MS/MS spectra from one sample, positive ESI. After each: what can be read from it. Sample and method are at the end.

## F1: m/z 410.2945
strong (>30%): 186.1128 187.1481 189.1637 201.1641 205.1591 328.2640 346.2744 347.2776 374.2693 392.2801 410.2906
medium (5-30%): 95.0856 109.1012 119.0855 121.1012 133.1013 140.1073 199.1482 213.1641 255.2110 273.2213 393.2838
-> C23H40NO5+; most likely C23H39NO5 as [M+H]+. No structure assigned. Estimated probability 0.98. RT = 15.9 min.
Peak assignments: 95.0856 C7H11+; 109.1012 C8H13+; 119.0855 C9H11+; 121.1012 C9H13+; 133.1013 C10H13+; 140.1073 C8H14NO+; 186.1128 C9H16NO3+; 187.1481 C14H19+; 189.1637 C14H21+; 199.1482 C15H19+; 201.1641 C15H21+; 205.1591 C14H21O+; 213.1641 C16H21+ (loss of C7H19NO5); 273.2213 C19H29O+ (loss of C4H11NO4); 328.2640 C22H34NO+ (loss of CH6O4); 346.2744 C22H36NO2+ (loss of CH2O2 + H2O); 374.2693 C23H36NO3+ (loss of 2 H2O); 392.2801 C23H38NO4+ (loss of H2O); 410.2906 C23H40NO5+ (precursor)

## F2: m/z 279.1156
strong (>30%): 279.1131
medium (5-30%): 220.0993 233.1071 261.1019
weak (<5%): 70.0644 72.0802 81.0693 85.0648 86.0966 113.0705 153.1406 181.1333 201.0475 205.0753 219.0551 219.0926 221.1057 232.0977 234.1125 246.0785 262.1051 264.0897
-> C17H15N2O2+; most likely C17H14N2O2 as [M+H]+. No structure assigned. Estimated probability 0.84. RT = 16.1 min.
Peak assignments: 70.0644 C4H8N+; 81.0693 C6H9+ (loss of C11H6N2O2); 85.0648 C5H9O+ (loss of C12H6N2O); 113.0705 C5H9N2O+ (loss of C12H6O); 205.0753 C14H9N2+ (loss of C3H6O2); 219.0926 C15H11N2+ (loss of C2H4O2); 220.0993 C15H12N2+•; 233.1071 C16H13N2+ (loss of CH2O2); 261.1019 C17H13N2O+ (loss of H2O); 279.1131 C17H15N2O2+ (precursor)

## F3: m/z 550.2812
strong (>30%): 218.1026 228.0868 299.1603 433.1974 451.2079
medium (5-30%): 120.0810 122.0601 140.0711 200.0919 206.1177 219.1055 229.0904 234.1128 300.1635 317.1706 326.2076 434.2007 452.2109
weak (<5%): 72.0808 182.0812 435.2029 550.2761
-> C27H40N3O9+; most likely C27H39N3O9 as [M+H]+. No structure assigned. Estimated probability 0.99. RT = 16.0 min.
Peak assignments: 120.0810 C8H10N+; 122.0601 C7H8NO+; 140.0711 C7H10NO2+; 200.0919 C9H14NO4+; 206.1177 C12H16NO2+; 218.1026 C9H16NO5+; 228.0868 C10H14NO5+; 234.1128 C13H16NO3+; 299.1603 C14H23N2O5+; 317.1706 C14H25N2O6+; 326.2076 C16H28N3O4+; 433.1974 C22H29N2O7+ (loss of C5H11NO2); 451.2079 C22H31N2O8+ (loss of C5H9NO); 550.2761 C27H40N3O9+ (precursor)

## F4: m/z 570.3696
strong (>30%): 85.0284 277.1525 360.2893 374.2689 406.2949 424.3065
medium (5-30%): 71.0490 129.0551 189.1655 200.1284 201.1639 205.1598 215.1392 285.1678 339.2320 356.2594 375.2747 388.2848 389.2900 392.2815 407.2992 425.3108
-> C30H52NO9+; most likely C30H51NO9 as [M+H]+. No structure assigned. Estimated probability 0.93. RT = 16.2 min.
Peak assignments: 71.0490 C4H7O+; 85.0284 C4H5O2+; 129.0551 C6H9O3+; 200.1284 C10H18NO3+; 201.1639 C15H21+; 205.1598 C14H21O+; 285.1678 C15H25O5+; 360.2893 C23H38NO2+; 374.2689 C23H36NO3+ (loss of C7H16O6); 388.2848 C24H38NO3+ (loss of C6H14O6); 392.2815 C23H38NO4+ (loss of C7H14O5); 406.2949 C24H40NO4+ (loss of C6H12O5); 424.3065 C24H42NO5+ (loss of C6H10O4)

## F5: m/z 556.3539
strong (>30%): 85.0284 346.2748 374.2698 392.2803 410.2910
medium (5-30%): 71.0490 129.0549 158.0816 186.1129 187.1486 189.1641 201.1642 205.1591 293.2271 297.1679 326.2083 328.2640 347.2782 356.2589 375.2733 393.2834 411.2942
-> C29H50NO9+; most likely C29H49NO9 as [M+H]+. No structure assigned. Estimated probability 0.98. RT = 15.2 min.
Peak assignments: 71.0490 C4H7O+; 85.0284 C4H5O2+; 129.0549 C6H9O3+; 158.0816 C7H12NO3+; 186.1129 C9H16NO3+; 187.1486 C14H19+; 189.1641 C14H21+; 201.1642 C15H21+; 205.1591 C14H21O+; 293.2271 C22H29+; 297.1679 C16H25O5+; 328.2640 C22H34NO+; 346.2748 C22H36NO2+; 374.2698 C23H36NO3+ (loss of C6H14O6); 392.2803 C23H38NO4+ (loss of C6H12O5); 410.2910 C23H40NO5+ (loss of C6H10O4)

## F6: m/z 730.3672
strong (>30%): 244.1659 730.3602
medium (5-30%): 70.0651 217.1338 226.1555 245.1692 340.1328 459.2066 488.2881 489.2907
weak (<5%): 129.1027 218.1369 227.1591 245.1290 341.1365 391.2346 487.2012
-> C35H52N7O8S+; most likely C35H51N7O8S as [M+H]+. No structure assigned. Estimated probability 0.96. RT = 15.0 min.
Peak assignments: 70.0651 C4H8N+; 217.1338 C13H17N2O+; 226.1555 C11H20N3O2+; 244.1659 C11H22N3O3+; 245.1290 C14H17N2O2+; 487.2012 C24H31N4O5S+; 730.3602 C35H52N7O8S+ (precursor)
Chance of each structure for C35H51N7O8S [M+H]+: CSCCC(NC(=O)C1CCC(=O)N1)C(=O)N1CCCC1C(=O)NC(Cc1ccccc1)C(=O)N1CCCC1C(=O)NC(CCCCN)C(=O)O (in silico), p=0.23; something else, p=0.77

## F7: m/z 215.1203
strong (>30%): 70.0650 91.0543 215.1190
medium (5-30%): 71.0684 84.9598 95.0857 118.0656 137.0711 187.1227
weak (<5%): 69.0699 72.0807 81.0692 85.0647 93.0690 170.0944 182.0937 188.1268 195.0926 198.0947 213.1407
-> The ion is C13H15N2O+. Estimated probability 0.99. RT = 15.3 min.
Peak assignments: 70.0650 C4H8N+ (loss of C9H7NO); 91.0543 C7H7+ (loss of C6H8N2O); 95.0857 C7H11+ (loss of C6H4N2O); 118.0656 C8H8N+ (loss of C5H7NO); 137.0711 C7H9N2O+ (loss of C6H6); 187.1227 C12H15N2+ (loss of CO); 215.1190 C13H15N2O+ (precursor)

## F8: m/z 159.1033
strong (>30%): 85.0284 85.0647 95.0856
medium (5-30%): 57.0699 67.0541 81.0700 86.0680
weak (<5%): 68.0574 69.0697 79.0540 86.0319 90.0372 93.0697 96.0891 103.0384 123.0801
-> C8H15O3+; most likely C8H14O3 as [M+H]+. No structure assigned. Estimated probability 0.92. RT = 15.2 min.
Peak assignments: 57.0699 C4H9+ (loss of C4H6O3); 67.0541 C5H7+ (loss of C3H8O3); 81.0700 C6H9+ (loss of C2H6O3); 85.0284 C4H5O2+ (loss of C4H10O); 85.0647 C5H9O+ (loss of C3H6O2); 93.0697 C7H9+ (loss of CH6O3); 95.0856 C7H11+ (loss of CH2O2 + H2O); 123.0801 C8H11O+ (loss of 2 H2O)

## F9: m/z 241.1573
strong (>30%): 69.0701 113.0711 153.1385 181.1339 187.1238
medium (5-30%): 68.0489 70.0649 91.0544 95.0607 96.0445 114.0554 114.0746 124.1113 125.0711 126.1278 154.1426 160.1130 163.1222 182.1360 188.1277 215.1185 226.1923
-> C12H21N2O3+; most likely C12H20N2O3 as [M+H]+. No structure assigned. Estimated probability 0.88. RT = 15.6 min.
Peak assignments: 68.0489 C4H6N+ (loss of C8H15NO3); 69.0701 C5H9+ (loss of C7H12N2O3); 70.0649 C4H8N+ (loss of C8H13NO3); 91.0544 C7H7+ (loss of C5H14N2O3); 95.0607 C5H7N2+ (loss of C7H14O3); 96.0445 C5H6NO+ (loss of C7H15NO2); 113.0711 C5H9N2O+ (loss of C7H12O2); 114.0554 C5H8NO2+ (loss of C7H13NO); 124.1113 C8H14N+ (loss of C4H7NO3); 125.0711 C6H9N2O+ (loss of C6H12O2); 126.1278 C8H16N+ (loss of C4H5NO3); 153.1385 C9H17N2+ (loss of C3H4O3); 160.1130 C11H14N+ (loss of CH7NO3); 163.1222 C10H15N2+ (loss of C2H6O3); 181.1339 C10H17N2O+ (loss of C2H4O2); 187.1238 C12H15N2+ (loss of 3 H2O)

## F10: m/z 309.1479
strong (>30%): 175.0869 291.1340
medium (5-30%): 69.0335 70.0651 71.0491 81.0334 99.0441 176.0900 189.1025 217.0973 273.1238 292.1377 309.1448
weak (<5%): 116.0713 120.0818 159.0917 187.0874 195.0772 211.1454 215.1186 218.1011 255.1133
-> C15H21N2O5+; most likely C15H20N2O5 as [M+H]+. No structure assigned. Likely class: Diazanaphthalenes. Estimated probability 0.96. RT = 15.9 min.
Peak assignments: 69.0335 C4H5O+; 70.0651 C4H8N+; 71.0491 C4H7O+; 81.0334 C5H5O+; 99.0441 C5H7O2+; 175.0869 C10H11N2O+ (loss of C5H10O4); 189.1025 C11H13N2O+ (loss of C4H8O4); 211.1454 C11H19N2O2+ (loss of C4H2O3); 217.0973 C12H13N2O2+ (loss of C3H8O3); 255.1133 C15H15N2O2+ (loss of 3 H2O); 273.1238 C15H17N2O3+ (loss of 2 H2O); 291.1340 C15H19N2O4+ (loss of H2O); 309.1448 C15H21N2O5+ (precursor)
Chance of each structure for C15H20N2O5 [M+H]+: Cc1cc2ncc(=O)n(CC(O)C(O)C(O)CO)c2cc1C, p=0.44; something else, p=0.56

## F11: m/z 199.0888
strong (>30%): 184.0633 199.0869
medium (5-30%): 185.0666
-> C12H11N2O+; most likely C12H10N2O as [M+H]+. No structure assigned. Estimated probability 0.91. RT = 15.5 min.
Peak assignments: 184.0633 C11H8N2O+•; 199.0869 C12H11N2O+ (precursor)
Chance of each structure for C12H10N2O [M+H]+: Harmol, Cc1[nH]ccc2c1[nH]c1cc(=O)ccc12, p=0.06; 5-methoxy-9H-pyrido[3,4-b]indole, COc1cccc2[nH]c3cnccc3c12, p=0.04; 9-methoxy-5H-pyrido[4,3-b]indole, COc1cccc2[nH]c3ccncc3c12, p=0.03; something else, p=0.87

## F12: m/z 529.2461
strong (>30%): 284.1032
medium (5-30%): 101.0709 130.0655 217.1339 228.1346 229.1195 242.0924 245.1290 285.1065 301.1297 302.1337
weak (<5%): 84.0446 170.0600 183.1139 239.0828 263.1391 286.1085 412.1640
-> C25H33N6O7+; most likely C25H32N6O7 as [M+H]+. No structure assigned. Estimated probability 0.90. RT = 15.6 min.
Peak assignments: 101.0709 C4H9N2O+; 130.0655 C9H8N+; 217.1339 C13H17N2O+; 228.1346 C10H18N3O3+; 239.0828 C14H11N2O2+; 242.0924 C13H12N3O2+; 245.1290 C14H17N2O2+; 284.1032 C15H14N3O3+

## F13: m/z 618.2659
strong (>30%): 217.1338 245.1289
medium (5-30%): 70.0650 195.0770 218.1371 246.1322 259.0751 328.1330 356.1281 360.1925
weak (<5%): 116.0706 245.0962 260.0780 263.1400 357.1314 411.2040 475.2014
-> C29H40N5O8S+; most likely C29H39N5O8S as [M+H]+. No structure assigned. Likely class: Polypeptides. Estimated probability 0.98. RT = 15.8 min.
Peak assignments: 70.0650 C4H8N+; 195.0770 C9H11N2O3+; 217.1338 C13H17N2O+; 245.1289 C14H17N2O2+; 356.1281 C15H22N3O5S+
Chance of each structure for C29H39N5O8S [M+H]+: CS(=O)CCC(NC(=O)C1CCC(=O)N1)C(=O)N1CCCC1C(=O)NC(Cc1ccccc1)C(=O)N1CCCC1C(=O)O (in silico), p=0.14; something else, p=0.86

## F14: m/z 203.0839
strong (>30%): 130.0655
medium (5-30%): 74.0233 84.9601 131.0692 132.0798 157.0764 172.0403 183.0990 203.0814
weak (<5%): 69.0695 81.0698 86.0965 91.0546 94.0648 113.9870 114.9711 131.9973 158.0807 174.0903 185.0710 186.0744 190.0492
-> C11H11N2O2+; most likely C11H10N2O2 as [M+H]+. No structure assigned. Estimated probability 0.93. RT = 14.8 min.
Peak assignments: 74.0233 C2H4NO2+ (loss of C9H7N); 130.0655 C9H8N+ (loss of C2H3NO2); 132.0798 C9H10N+ (loss of C2HNO2); 157.0764 C10H9N2+ (loss of CH2O2); 172.0403 C10H6NO2+ (loss of CH5N); 185.0710 C11H9N2O+ (loss of H2O); 203.0814 C11H11N2O2+ (precursor)
Chance of each structure for C11H10N2O2 [M+H]+: Imino-tryptophan, N=C(Cc1c[nH]c2ccccc12)C(=O)O, p=0.15; something else, p=0.85

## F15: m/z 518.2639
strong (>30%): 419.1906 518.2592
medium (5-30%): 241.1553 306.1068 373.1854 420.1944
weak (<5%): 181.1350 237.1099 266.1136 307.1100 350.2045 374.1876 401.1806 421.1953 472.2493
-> C23H37N5NaO7+; most likely C23H37N5O7 as [M+Na]+. No structure assigned. Likely class: Polypeptides. Estimated probability 0.94. RT = 15.7 min.
Chance of each structure for C23H37N5O7 [M+Na]+: CCC(C)C(NC(=O)C1CCCN1C(=O)CNC(=O)C1CCC(=O)N1)C(=O)NC(C(=O)O)C(C)C (in silico), p=0.15; CC(C)CC(NC(=O)C1CCCN1C(=O)CNC(=O)C1CCC(=O)N1)C(=O)NC(C(=O)O)C(C)C (in silico), p=0.07; something else, p=0.78

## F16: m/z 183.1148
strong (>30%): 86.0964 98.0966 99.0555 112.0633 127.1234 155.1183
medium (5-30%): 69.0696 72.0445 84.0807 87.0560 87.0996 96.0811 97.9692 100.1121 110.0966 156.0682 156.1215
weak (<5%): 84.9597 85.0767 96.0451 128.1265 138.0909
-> The ion is C9H15N2O2+. Likely class: Carboxylic acids and derivatives. Estimated probability 0.97. RT = 15.6 min.
Peak assignments: 69.0696 C5H9+ (loss of C4H6N2O2); 72.0445 C3H6NO+ (loss of C6H9NO); 84.0807 C5H10N+ (loss of C4H5NO2); 85.0767 C4H9N2+ (loss of C5H6O2); 86.0964 C5H12N+ (loss of C4H3NO2); 87.0560 C3H7N2O+ (loss of C6H8O); 96.0451 C5H6NO+ (loss of C4H9NO); 96.0811 C6H10N+ (loss of C3H5NO2); 98.0966 C6H12N+ (loss of C3H3NO2); 99.0555 C4H7N2O+ (loss of C5H8O); 100.1121 C6H14N+ (loss of C3HNO2); 110.0966 C7H12N+ (loss of C2H3NO2); 127.1234 C7H15N2+ (loss of C2O2); 155.1183 C8H15N2O+ (loss of CO)
Chance of each structure for C9H14N2O2 [M+H]+: Cyclo(dehydroala-Leu), C=C1NC(=O)C(CC(C)C)NC1=O, p=0.22; Cyclo-(dehydroAla-Ile), C=C1NC(=O)C(C(C)CC)NC1=O, p=0.04; something else, p=0.74

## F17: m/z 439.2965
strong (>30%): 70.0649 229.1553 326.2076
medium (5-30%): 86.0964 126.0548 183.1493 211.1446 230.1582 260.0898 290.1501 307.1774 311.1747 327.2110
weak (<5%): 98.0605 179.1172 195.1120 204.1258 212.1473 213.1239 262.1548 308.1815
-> C22H39N4O5+; most likely C22H38N4O5 as [M+H]+. No structure assigned. Likely class: Polypeptides. Estimated probability 0.96. RT = 14.9 min.
Peak assignments: 70.0649 C4H8N+; 86.0964 C5H12N+; 98.0605 C5H8NO+; 126.0548 C6H8NO2+; 183.1493 C10H19N2O+; 211.1446 C11H19N2O2+; 229.1553 C11H21N2O3+; 262.1548 C14H20N3O2+ (loss of C8H19NO3); 307.1774 C15H23N4O3+ (loss of C7H16O2); 311.1747 C19H23N2O2+ (loss of C3H16N2O3); 326.2076 C16H28N3O4+ (loss of C6H11NO)
Chance of each structure for C22H38N4O5 [M+H]+: CC(C)CC(N)C(=O)N1CCCC1C(=O)N1CCCC1C(=O)NC(CC(C)C)C(=O)O, p=0.04; CCC(C)C(NC(=O)C1CCCN1C(=O)C1CCCN1C(=O)C(N)CC(C)C)C(=O)O (in silico), p=0.04; CCC(C)C(N)C(=O)N1CCCC1C(=O)N1CCCC1C(=O)NC(C(=O)O)C(C)CC (in silico), p=0.03; CCC(C)C(N)C(=O)N1CCCC1C(=O)N1CCCC1C(=O)NC(CC(C)C)C(=O)O (in silico), p=0.03; something else, p=0.86

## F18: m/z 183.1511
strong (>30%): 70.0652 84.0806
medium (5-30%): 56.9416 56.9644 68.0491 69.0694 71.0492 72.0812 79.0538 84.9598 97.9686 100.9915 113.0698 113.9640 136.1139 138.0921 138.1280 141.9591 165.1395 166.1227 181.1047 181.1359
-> C10H19N2O+; most likely C10H18N2O as [M+H]+. No structure assigned. Estimated probability 0.93. RT = 16.0 min.
Peak assignments: 68.0491 C4H6N+ (loss of C6H13NO); 69.0694 C5H9+ (loss of C5H10N2O); 70.0652 C4H8N+ (loss of C6H11NO); 71.0492 C4H7O+ (loss of C6H12N2); 72.0812 C4H10N+ (loss of C6H9NO); 79.0538 C6H7+ (loss of C4H12N2O); 84.0806 C5H10N+ (loss of C5H9NO); 138.0921 C8H12NO+ (loss of C2H7N); 138.1280 C9H16N+ (loss of CH3NO); 165.1395 C10H17N2+ (loss of H2O); 166.1227 C10H16NO+ (loss of NH3)

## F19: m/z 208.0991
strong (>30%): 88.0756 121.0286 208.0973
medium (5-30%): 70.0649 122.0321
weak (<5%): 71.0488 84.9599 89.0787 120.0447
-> C11H14NO3+; most likely C11H13NO3 as [M+H]+. No structure assigned. Estimated probability 0.84. RT = 15.7 min.
Peak assignments: 70.0649 C4H8N+ (loss of C7H6O3); 88.0756 C4H10NO+ (loss of C7H4O2); 121.0286 C7H5O2+ (loss of C4H9NO); 208.0973 C11H14NO3+ (precursor)

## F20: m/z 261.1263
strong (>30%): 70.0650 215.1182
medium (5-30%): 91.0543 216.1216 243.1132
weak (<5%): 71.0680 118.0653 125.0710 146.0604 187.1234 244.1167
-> C14H17N2O3+; most likely C14H16N2O3 as [M+H]+. No structure assigned. Likely class: Carboxylic acids and derivatives. Estimated probability 0.99. RT = 15.3 min.
Peak assignments: 70.0650 C4H8N+ (loss of C10H9NO3); 91.0543 C7H7+ (loss of C7H10N2O3); 118.0653 C8H8N+ (loss of C6H9NO3); 215.1182 C13H15N2O+ (loss of CH2O2); 243.1132 C14H15N2O2+ (loss of H2O)
Chance of each structure for C14H16N2O3 [M+H]+: O=C1NC(C(O)c2ccccc2)C(=O)N2CCCC12, p=0.31; Penicillatide B, O=C1NC(O)(Cc2ccccc2)C(=O)N2CCCC12, p=0.23; cyclo(-L-Phe-D-6-Hyp), O=C1C(Cc2ccccc2)N=C(O)C2(O)CCCN12, p=0.10; something else, p=0.36

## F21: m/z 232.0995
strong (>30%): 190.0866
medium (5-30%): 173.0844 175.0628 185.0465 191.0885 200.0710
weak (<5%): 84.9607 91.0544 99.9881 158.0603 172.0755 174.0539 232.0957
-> The ion is C13H14NO3+. Estimated probability 0.98. RT = 15.4 min.
Peak assignments: 175.0628 C10H9NO2+•; 185.0465 C11H7NO2+•; 190.0866 C11H12NO2+ (loss of C2H2O); 200.0710 C12H10NO2+ (loss of CH4O); 232.0957 C13H14NO3+ (precursor)

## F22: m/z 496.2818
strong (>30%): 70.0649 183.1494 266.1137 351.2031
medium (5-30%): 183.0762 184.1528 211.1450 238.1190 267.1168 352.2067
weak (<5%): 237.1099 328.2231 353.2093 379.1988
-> C23H38N5O7+; most likely C23H37N5O7 as [M+H]+. No structure assigned. Likely class: Polypeptides. Estimated probability 0.91. RT = 15.7 min.
Peak assignments: 70.0649 C4H8N+; 183.0762 C8H11N2O3+; 183.1494 C10H19N2O+; 211.1450 C11H19N2O2+; 238.1190 C11H16N3O3+; 266.1137 C12H16N3O4+; 351.2031 C17H27N4O4+ (loss of C6H11NO3)
Chance of each structure for C23H37N5O7 [M+H]+: CCC(C)C(NC(=O)C1CCCN1C(=O)CNC(=O)C1CCC(=O)N1)C(=O)NC(C(=O)O)C(C)C (in silico), p=0.08; CC(C)CC(NC(=O)C1CCCN1C(=O)CNC(=O)C1CCC(=O)N1)C(=O)NC(C(=O)O)C(C)C (in silico), p=0.06; something else, p=0.86

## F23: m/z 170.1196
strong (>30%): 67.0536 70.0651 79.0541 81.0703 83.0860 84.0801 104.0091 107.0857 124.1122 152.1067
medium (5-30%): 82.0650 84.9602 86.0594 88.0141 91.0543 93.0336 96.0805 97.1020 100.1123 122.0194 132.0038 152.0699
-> The ion is C9H16NO2+. Estimated probability 0.99. RT = 15.7 min.
Peak assignments: 67.0536 C5H7+ (loss of C4H9NO2); 70.0651 C4H8N+ (loss of C5H8O2); 79.0541 C6H7+ (loss of C3H9NO2); 81.0703 C6H9+ (loss of C3H7NO2); 82.0650 C5H8N+ (loss of C4H8O2); 83.0860 C6H11+ (loss of C3H5NO2); 84.0801 C5H10N+ (loss of C4H6O2); 86.0594 C4H8NO+ (loss of C5H8O); 91.0543 C7H7+ (loss of C2H9NO2); 93.0336 C6H5O+ (loss of C3H11NO); 96.0805 C6H10N+ (loss of C3H6O2); 97.1020 C7H13+ (loss of C2H3NO2); 100.1123 C6H14N+ (loss of C3H2O2); 107.0857 C8H11+ (loss of CH5NO2); 124.1122 C8H14N+ (loss of CH2O2); 152.1067 C9H14NO+ (loss of H2O)

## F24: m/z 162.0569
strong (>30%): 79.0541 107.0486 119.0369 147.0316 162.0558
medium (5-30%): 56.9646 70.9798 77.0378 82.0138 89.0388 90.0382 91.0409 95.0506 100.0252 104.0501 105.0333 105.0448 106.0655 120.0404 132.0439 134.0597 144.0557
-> The ion is C9H8NO2+. Estimated probability 0.99. RT = 14.9 min.
Peak assignments: 77.0378 C6H5+ (loss of C3H3NO2); 79.0541 C6H7+ (loss of C3HNO2); 89.0388 C7H5+ (loss of C2H3NO2); 91.0409 C6H5N+•; 104.0501 C7H6N+ (loss of C2H2O2); 105.0333 C7H5O+ (loss of C2H3NO); 106.0655 C7H8N+ (loss of C2O2); 107.0486 C7H7O+ (loss of C2HNO); 119.0369 C7H5NO+•; 132.0439 C8H6NO+ (loss of CH2O); 134.0597 C8H8NO+ (loss of CO); 147.0316 C8H5NO2+•; 162.0558 C9H8NO2+ (precursor)

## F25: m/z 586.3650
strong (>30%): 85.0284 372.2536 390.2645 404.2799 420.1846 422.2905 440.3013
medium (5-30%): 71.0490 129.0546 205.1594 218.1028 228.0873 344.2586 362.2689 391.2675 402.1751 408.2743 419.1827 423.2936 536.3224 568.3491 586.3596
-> C30H52NO10+; most likely C30H51NO10 as [M+H]+. No structure assigned. Estimated probability 0.91. RT = 15.3 min.
Peak assignments: 71.0490 C4H7O+; 85.0284 C4H5O2+; 129.0546 C6H9O3+; 205.1594 C14H21O+; 218.1028 C9H16NO5+; 228.0873 C10H14NO5+; 344.2586 C22H34NO2+; 362.2689 C22H36NO3+; 390.2645 C23H36NO4+ (loss of C7H16O6); 402.1751 C18H28NO9+ (loss of C12H24O); 404.2799 C24H38NO4+ (loss of C6H14O6); 408.2743 C23H38NO5+ (loss of C7H14O5); 420.1846 C18H30NO10+ (loss of C12H22); 422.2905 C24H40NO5+ (loss of C6H12O5); 440.3013 C24H42NO6+ (loss of C6H10O4); 536.3224 C29H46NO8+ (loss of CH6O2); 568.3491 C30H50NO9+ (loss of H2O); 586.3596 C30H52NO10+ (precursor)

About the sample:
Source: Nocardia
Mass spectrometer: maXis
Study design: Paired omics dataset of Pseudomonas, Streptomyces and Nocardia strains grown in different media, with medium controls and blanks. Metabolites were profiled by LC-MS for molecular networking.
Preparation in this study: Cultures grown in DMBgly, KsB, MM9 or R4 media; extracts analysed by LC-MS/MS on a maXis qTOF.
Strain: IFM0406
Medium: MM9
Data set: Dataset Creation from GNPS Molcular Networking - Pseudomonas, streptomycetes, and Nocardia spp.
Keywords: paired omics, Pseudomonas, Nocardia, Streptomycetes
